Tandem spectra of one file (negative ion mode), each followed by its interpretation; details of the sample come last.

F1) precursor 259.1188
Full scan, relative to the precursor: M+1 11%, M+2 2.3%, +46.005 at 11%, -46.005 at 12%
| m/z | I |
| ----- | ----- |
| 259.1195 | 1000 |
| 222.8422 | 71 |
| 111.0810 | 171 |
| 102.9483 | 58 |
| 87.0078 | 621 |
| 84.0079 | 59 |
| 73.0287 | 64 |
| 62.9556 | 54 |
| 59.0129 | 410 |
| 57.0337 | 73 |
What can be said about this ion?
The ion is C12H19O6-. Observed at 0.5 min. CE 57.
Peak assignments: 259.1195 = precursor; 111.0810 = C7H11O- (C5H8O5 lost); 87.0078 = C3H3O3- (C9H16O3 lost); 73.0287 = C3H5O2- (C9H14O4 lost); 59.0129 = C2H3O2-; 57.0337 = C3H5O-

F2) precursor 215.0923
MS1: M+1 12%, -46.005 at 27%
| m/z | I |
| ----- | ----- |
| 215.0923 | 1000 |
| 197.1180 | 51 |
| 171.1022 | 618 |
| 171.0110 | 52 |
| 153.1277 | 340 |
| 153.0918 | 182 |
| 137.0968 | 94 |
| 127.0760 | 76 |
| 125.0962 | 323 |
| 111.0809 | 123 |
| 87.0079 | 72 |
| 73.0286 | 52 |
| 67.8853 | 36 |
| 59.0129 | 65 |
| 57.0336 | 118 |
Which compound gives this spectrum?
The ion is C10H15O5-. Observed at 0.5 min. CE 57.
Peak assignments: 215.0923 = precursor; 171.1022 = C9H15O3- (CO2 lost); 153.0918 = C9H13O2- (CH2O3 lost); 137.0968 = C9H13O- (CH2O4 lost); 127.0760 = C7H11O2- (C3H4O3 lost); 125.0962 = C8H13O- (C2H2O4 lost); 111.0809 = C7H11O- (C3H4O4 lost); 87.0079 = C3H3O3- (C7H12O2 lost); 73.0286 = C3H5O2- (C7H10O3 lost); 59.0129 = C2H3O2- (C8H12O3 lost); 57.0336 = C3H5O- (C7H10O4 lost)

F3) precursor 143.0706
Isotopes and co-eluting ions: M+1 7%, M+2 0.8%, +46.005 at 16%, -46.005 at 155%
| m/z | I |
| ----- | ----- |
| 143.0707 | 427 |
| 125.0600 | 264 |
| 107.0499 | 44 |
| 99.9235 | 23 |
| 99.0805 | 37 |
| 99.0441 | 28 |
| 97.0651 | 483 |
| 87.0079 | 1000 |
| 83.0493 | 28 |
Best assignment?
Tentative composition C7H11O3-. Observed at 0.5 min. CE 57.
Peak assignments: 143.0707 = precursor; 125.0600 = C7H9O2- (H2O lost); 107.0499 = C7H7O- (2 H2O lost); 97.0651 = C6H9O- (CH2O2 lost); 87.0079 = C3H3O3- (C4H8 lost)

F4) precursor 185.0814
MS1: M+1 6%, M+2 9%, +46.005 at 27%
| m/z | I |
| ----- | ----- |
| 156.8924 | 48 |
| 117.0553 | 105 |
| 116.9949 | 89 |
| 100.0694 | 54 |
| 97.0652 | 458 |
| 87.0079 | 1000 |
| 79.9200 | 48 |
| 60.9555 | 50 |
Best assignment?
The ion is C9H13O4-. Observed at 0.6 min. CE 57.
Peak assignments: 117.0553 = C5H9O3- (C4H4O lost); 97.0652 = C6H9O- (C3H4O3 lost); 87.0079 = C3H3O3- (C6H10O lost)

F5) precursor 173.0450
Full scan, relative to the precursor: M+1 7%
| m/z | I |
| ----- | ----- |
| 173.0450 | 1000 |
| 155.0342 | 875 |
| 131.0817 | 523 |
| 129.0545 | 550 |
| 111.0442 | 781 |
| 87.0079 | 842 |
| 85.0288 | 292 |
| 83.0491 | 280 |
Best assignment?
The ion is C7H9O5-. Observed at 1.8 min. CE 57.
Peak assignments: 173.0450 = precursor; 155.0342 = C7H7O4- (H2O lost); 129.0545 = C6H9O3- (CO2 lost); 111.0442 = C6H7O2- (CH2O3 lost); 87.0079 = C3H3O3- (C4H6O2 lost); 85.0288 = C4H5O2- (C3H4O3 lost); 83.0491 = C5H7O- (C2H2O4 lost)

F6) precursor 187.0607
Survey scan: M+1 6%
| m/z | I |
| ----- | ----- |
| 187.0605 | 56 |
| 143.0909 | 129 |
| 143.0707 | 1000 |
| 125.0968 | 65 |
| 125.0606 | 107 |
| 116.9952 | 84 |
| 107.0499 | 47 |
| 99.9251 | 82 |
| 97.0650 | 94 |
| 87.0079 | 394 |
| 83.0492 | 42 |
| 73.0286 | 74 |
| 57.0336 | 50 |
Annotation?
C8H11O5-; most likely C8H12O5 as [M-H]-. No structure assigned. Observed at 0.6 min. CE 57.
Peak assignments: 187.0605 = precursor; 143.0707 = C7H11O3- (CO2 lost); 125.0606 = C7H9O2- (CH2O3 lost); 107.0499 = C7H7O- (CH4O4 lost); 97.0650 = C6H9O- (C2H2O4 lost); 87.0079 = C3H3O3- (C5H8O2 lost); 83.0492 = C5H7O- (C3H4O4 lost); 73.0286 = C3H5O2- (C5H6O3 lost); 57.0336 = C3H5O- (C5H6O4 lost)

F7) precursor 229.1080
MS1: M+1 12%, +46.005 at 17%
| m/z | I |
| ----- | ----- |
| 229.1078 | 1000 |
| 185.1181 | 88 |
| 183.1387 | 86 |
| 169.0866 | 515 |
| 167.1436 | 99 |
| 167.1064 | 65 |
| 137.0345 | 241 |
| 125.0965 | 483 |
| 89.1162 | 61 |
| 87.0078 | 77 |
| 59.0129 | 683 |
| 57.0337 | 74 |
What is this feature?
The ion is C11H17O5-. Observed at 0.5 min. CE 57.
Peak assignments: 229.1078 = precursor; 185.1181 = C10H17O3- (CO2 lost); 169.0866 = C9H13O3- (C2H4O2 lost); 167.1064 = C10H15O2- (CH2O3 lost); 125.0965 = C8H13O- (C3H4O4 lost); 87.0078 = C3H3O3- (C8H14O2 lost); 59.0129 = C2H3O2- (C9H14O3 lost); 57.0337 = C3H5O- (C8H12O4 lost)

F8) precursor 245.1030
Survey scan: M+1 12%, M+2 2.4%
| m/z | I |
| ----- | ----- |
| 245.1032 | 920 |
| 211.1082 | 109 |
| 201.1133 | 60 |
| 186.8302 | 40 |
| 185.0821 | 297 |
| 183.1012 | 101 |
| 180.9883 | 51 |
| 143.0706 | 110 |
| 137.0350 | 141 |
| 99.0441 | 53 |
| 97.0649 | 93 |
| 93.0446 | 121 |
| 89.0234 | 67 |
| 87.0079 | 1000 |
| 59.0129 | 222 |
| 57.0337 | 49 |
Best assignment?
The ion is C11H17O6-. Observed at 0.6 min. CE 57.
Peak assignments: 245.1032 = precursor; 201.1133 = C10H17O4- (CO2 lost); 185.0821 = C9H13O4- (C2H4O2 lost); 183.1012 = C10H15O3- (CH2O3 lost); 143.0706 = C7H11O3- (C4H6O3 lost); 99.0441 = C5H7O2- (C6H10O4 lost); 97.0649 = C6H9O- (C5H8O5 lost); 89.0234 = C3H5O3- (C8H12O3 lost); 87.0079 = C3H3O3- (C8H14O3 lost); 59.0129 = C2H3O2- (C9H14O4 lost); 57.0337 = C3H5O- (C8H12O5 lost)

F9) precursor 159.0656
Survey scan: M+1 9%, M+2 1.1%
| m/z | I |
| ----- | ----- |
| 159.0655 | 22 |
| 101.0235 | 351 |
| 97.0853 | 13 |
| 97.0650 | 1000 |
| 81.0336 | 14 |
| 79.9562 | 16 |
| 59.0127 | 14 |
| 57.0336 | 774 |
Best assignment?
The ion is C7H11O4-. Observed at 0.5 min. CE 57.
Peak assignments: 159.0655 = precursor; 101.0235 = C4H5O3- (C3H6O lost); 97.0650 = C6H9O- (CH2O3 lost); 57.0336 = C3H5O- (C4H6O3 lost)

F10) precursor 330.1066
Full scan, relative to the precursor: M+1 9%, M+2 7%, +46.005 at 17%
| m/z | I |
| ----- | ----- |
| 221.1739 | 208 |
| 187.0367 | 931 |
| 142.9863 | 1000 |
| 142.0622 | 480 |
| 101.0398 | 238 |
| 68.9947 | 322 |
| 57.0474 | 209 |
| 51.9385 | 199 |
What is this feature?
The ion is C12H20N5O2S2-. Class: Azoles. Observed at 1.8 min. CE 57.
Peak assignments: 187.0367 = C7H11N2S2- (C5H9N3O2 lost); 142.0622 = C5H8N3O2- (C7H12N2S2 lost); 101.0398 = C8H5-

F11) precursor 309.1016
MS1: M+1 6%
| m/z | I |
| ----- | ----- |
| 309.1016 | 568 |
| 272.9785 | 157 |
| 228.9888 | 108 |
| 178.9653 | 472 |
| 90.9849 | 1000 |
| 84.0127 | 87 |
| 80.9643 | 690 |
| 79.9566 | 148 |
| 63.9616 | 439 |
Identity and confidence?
C12H21O7S-; most likely C12H22O7S as [M-H]-. No structure assigned. Class: Fatty Acyls. Observed at 0.8 min. CE 57.
Chance of each structure for C12H22O7S [M-H]-: 4-(2-ethylhexoxy)-4-oxo-2-sulfobutanoic acid, CCCCC(CC)COC(=O)CC(C(=O)O)S(=O)(=O)O, p=16%; 4-(2-ethylhexoxy)-4-oxo-3-sulfobutanoic acid, CCCCC(CC)COC(=O)C(CC(=O)O)S(=O)(=O)O, p=12%; 4-octoxy-4-oxo-3-sulfobutanoic acid, CCCCCCCCOC(=O)C(CC(=O)O)S(=O)(=O)O, p=8%; 4-octan-2-yloxy-4-oxo-3-sulfobutanoic acid, CCCCCCC(C)OC(=O)C(CC(=O)O)S(=O)(=O)O, p=5%; something else, p=59%
Peak assignments: 309.1016 = precursor; 178.9653 = C4H3O6S- (C8H18O lost); 90.9849 = C2H3O2S-; 80.9643 = HO3S-

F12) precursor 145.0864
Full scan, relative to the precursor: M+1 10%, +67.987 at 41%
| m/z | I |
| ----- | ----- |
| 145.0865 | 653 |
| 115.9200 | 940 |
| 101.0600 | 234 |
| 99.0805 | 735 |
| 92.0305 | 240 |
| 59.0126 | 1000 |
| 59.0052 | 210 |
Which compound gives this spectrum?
The ion is C7H13O3-. Observed at 0.5 min. CE 57.
Peak assignments: 145.0865 = precursor; 101.0600 = C5H9O2- (C2H4O lost); 99.0805 = C6H11O- (CH2O2 lost); 59.0126 = C2H3O2- (C5H10O lost)

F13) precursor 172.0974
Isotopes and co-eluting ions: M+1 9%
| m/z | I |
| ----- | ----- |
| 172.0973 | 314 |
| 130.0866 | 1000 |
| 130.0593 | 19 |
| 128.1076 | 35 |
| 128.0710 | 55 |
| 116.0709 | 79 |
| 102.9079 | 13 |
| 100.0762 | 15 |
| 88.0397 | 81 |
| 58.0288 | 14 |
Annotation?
C8H14NO3-; most likely C8H15NO3 as [M-H]-. No structure assigned. Class: Carboxylic acids and derivatives. Observed at 0.6 min. CE 57.
Chance of each structure for C8H15NO3 [M-H]-: N-acetyl-l-leucine, CC(=O)NC(CC(C)C)C(=O)O, p=44%; N-Acetyl-allo-isoleucine, CCC(C)C(NC(C)=O)C(=O)O, p=8%; something else, p=48%
Peak assignments: 172.0973 = precursor; 130.0866 = C6H12NO2- (C2H2O lost); 128.0710 = C6H10NO2- (C2H4O lost); 116.0709 = C5H10NO2- (C3H4O lost); 88.0397 = C3H6NO2- (C5H8O lost)

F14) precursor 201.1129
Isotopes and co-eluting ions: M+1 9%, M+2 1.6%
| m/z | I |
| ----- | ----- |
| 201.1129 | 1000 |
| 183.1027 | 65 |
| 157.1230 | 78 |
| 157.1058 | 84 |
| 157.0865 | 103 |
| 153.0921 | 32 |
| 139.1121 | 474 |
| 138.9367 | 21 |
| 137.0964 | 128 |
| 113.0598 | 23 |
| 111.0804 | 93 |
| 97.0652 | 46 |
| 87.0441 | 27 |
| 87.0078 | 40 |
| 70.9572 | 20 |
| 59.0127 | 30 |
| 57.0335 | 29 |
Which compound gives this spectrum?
C10H17O4-; most likely C10H18O4 as [M-H]-. No structure assigned. Class: Fatty Acyls. Observed at 0.6 min. CE 57.
Chance of each structure for C10H18O4 [M-H]-: Sebacic acid, O=C(O)CCCCCCCCC(=O)O, p=24%; 4,5-dimethyloctanedioic acid, CC(CCC(=O)O)C(C)CCC(=O)O, p=5%; something else, p=71%
Peak assignments: 201.1129 = precursor; 183.1027 = C10H15O3- (H2O lost); 157.1230 = C9H17O2- (CO2 lost); 157.0865 = C8H13O3- (C2H4O lost); 153.0921 = C9H13O2- (CH4O2 lost); 139.1121 = C9H15O- (CH2O3 lost); 137.0964 = C9H13O- (CH2O2 + H2O lost); 113.0598 = C6H9O2- (C4H8O2 lost); 111.0804 = C7H11O- (C3H6O3 lost); 97.0652 = C6H9O- (C4H8O3 lost); 87.0441 = C4H7O2- (C6H10O2 lost); 87.0078 = C3H3O3- (C7H14O lost); 59.0127 = C2H3O2- (C8H14O2 lost); 57.0335 = C3H5O- (C7H12O3 lost)

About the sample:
Mass spectrometer: Thermo Q Exactive HF hybrid Orbitrap
Run type: pooled QC
This injection: chromatography: HILIC; ACQUITY UPLC BEH Amide (150 x 2.1mm,1.7um); factor: Pool; material: Media; sample source: bacterial growth media
Title: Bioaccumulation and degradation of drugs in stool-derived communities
